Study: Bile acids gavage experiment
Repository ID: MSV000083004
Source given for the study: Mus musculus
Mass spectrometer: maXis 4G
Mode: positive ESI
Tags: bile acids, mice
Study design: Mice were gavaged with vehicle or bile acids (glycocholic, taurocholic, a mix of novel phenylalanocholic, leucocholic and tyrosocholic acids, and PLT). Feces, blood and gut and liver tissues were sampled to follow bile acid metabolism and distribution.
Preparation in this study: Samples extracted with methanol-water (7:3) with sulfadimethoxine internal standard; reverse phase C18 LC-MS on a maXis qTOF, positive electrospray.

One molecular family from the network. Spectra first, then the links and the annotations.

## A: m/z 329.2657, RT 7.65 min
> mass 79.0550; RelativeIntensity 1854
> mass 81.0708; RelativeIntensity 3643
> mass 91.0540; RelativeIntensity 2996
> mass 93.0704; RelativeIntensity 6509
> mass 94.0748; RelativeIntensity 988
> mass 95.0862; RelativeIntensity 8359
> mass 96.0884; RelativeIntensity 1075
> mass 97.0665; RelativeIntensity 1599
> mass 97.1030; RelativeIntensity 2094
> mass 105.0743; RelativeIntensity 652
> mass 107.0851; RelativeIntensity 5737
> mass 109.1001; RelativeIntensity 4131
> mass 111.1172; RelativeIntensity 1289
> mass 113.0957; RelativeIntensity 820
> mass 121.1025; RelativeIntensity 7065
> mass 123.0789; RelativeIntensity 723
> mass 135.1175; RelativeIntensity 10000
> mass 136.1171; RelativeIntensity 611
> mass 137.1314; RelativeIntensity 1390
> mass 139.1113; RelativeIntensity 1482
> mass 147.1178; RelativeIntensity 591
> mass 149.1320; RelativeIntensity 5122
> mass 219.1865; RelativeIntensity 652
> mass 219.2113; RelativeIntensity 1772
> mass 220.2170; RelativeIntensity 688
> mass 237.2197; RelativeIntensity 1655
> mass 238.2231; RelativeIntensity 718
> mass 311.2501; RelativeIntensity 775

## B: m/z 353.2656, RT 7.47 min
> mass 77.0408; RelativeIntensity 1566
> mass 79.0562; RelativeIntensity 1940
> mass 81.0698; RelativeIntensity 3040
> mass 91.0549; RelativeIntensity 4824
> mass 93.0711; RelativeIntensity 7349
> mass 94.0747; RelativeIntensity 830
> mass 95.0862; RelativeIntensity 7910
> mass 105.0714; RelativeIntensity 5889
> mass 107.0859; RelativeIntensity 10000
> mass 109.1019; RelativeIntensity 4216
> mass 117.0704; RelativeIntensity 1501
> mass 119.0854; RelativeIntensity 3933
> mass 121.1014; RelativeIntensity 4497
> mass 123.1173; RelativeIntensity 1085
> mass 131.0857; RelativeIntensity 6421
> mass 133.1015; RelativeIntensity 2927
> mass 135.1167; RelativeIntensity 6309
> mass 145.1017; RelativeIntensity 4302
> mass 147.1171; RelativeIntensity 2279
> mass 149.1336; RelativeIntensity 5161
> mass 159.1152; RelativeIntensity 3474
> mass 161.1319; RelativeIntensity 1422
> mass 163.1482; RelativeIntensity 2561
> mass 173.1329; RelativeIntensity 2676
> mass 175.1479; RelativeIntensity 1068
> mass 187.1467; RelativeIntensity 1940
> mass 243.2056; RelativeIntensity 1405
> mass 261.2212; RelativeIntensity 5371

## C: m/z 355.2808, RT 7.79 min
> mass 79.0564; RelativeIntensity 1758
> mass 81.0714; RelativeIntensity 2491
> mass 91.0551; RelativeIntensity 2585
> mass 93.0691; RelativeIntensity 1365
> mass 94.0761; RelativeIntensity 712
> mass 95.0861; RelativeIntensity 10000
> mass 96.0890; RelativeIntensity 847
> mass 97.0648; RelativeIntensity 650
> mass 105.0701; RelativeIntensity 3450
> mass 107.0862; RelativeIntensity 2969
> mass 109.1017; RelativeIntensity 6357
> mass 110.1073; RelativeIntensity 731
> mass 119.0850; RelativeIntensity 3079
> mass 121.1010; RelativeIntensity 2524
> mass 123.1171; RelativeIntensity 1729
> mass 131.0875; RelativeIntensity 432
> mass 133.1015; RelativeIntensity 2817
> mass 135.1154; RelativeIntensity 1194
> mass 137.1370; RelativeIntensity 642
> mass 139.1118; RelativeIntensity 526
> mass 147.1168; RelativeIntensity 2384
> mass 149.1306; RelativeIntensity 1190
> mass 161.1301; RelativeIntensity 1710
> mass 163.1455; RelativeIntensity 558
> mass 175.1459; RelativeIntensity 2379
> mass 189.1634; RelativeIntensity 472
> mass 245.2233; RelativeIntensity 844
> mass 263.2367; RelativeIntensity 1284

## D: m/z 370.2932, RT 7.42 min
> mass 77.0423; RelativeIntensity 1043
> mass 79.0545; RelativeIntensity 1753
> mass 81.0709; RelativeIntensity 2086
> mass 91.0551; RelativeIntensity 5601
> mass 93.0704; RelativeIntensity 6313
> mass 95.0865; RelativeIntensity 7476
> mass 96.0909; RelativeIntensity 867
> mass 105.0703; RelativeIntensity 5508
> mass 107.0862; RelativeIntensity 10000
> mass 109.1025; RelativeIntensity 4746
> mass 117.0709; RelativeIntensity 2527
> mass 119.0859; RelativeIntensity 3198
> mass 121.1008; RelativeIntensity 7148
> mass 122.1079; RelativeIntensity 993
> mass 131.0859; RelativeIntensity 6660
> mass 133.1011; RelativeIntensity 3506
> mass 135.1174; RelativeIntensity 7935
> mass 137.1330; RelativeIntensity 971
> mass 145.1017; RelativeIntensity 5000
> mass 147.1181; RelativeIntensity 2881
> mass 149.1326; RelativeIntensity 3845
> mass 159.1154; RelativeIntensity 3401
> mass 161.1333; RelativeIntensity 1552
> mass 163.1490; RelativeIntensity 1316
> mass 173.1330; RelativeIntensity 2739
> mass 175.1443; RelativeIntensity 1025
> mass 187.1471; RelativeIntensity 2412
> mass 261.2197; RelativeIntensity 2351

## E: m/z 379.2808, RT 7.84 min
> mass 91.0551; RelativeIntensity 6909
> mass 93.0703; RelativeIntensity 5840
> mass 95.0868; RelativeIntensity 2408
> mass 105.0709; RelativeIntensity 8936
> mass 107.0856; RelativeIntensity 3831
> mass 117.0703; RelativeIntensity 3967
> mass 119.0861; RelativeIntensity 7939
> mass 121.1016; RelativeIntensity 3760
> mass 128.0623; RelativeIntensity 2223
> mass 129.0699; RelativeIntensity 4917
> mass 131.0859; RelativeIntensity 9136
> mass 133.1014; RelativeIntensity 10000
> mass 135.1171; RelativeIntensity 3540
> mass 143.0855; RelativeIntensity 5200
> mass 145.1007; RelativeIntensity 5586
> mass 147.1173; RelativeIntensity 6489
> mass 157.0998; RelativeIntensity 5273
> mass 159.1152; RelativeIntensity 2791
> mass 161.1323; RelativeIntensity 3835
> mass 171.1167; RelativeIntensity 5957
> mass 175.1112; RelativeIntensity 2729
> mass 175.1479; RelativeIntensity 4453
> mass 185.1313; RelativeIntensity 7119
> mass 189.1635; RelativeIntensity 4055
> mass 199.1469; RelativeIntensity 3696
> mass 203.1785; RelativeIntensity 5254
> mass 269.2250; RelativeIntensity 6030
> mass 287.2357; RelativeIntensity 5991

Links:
C = B +H2 (2.0152)
C = A +C2H2 (26.0150)
D = B +H3N (17.0276)
E = B +C2H2 (26.0152)

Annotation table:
C: Peaks explained: 109.1017 C8H13+, 95.0861 C7H11+. Likely formula C21H38O4 ([M+H]+, ion C21H39O4+). Class: Fatty Acyls. Confidence 0.99.
B: Fragment formulas: 131.0857 C10H11+, 107.0859 C8H11+, 95.0862 C7H11+. The ion is C21H37O4+. Confidence 1.00.
A: The ion is C19H37O4+. Class: Glycerolipids.
D: [M+NH4]+ of C21H36O4. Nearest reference: MG 18:3; the fit is partial. (monoacylglycerol)
E: Main product ions: 133.1014 C10H13+, 131.0859 C10H11+. Likely formula C23H38O4 ([M+H]+, ion C23H39O4+). Class: Glycerolipids. Confidence 0.96.
